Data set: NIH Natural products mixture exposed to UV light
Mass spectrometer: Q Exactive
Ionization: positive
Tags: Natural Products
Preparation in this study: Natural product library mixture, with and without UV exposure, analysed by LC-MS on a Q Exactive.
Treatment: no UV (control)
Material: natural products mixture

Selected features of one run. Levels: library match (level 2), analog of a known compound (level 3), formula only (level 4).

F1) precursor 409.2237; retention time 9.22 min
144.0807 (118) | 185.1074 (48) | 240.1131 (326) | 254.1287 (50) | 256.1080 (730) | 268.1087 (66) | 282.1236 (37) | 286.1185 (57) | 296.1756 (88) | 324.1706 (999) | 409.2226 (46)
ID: Level 3: C23H28N4O3 | [M+H]+ | CC(C)CC(C(=O)NC1CC1)N1C(=O)N2CCc3c([nH]c4ccccc34)C2(C)C1=O or isomer. Class: Carboxylic acids and derivatives.
Assigned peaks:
- m/z 409.2226 C23H29N4O3+ precursor
- m/z 324.1706 C19H22N3O2+ (loss of C4H7NO)
- m/z 296.1756 C18H22N3O+
- m/z 286.1185 C15H16N3O3+
- m/z 282.1236 C16H16N3O2+
- m/z 268.1087 C15H14N3O2+
- m/z 256.1080 C14H14N3O2+
- m/z 254.1287 C15H16N3O+
- m/z 240.1131 C14H14N3O+
- m/z 185.1074 C12H13N2+
- m/z 144.0807 C10H10N+

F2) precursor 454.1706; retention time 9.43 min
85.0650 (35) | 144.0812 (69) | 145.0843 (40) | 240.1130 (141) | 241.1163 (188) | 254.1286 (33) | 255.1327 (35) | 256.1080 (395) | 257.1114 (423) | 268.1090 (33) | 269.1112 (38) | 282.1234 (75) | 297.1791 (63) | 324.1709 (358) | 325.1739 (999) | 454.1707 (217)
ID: Not annotated.

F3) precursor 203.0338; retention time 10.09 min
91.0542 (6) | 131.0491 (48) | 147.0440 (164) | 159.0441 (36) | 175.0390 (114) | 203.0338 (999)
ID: The ion is C11H7O4+. Likely class: Coumarins and derivatives.
Assigned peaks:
- m/z 203.0338 C11H7O4+ precursor
- m/z 175.0390 C10H7O3+ (loss of CO)
- m/z 159.0441 C10H7O2+ (loss of CO2)
- m/z 147.0440 C9H7O2+ (loss of C2O2)
- m/z 131.0491 C9H7O+ (loss of C2O3)
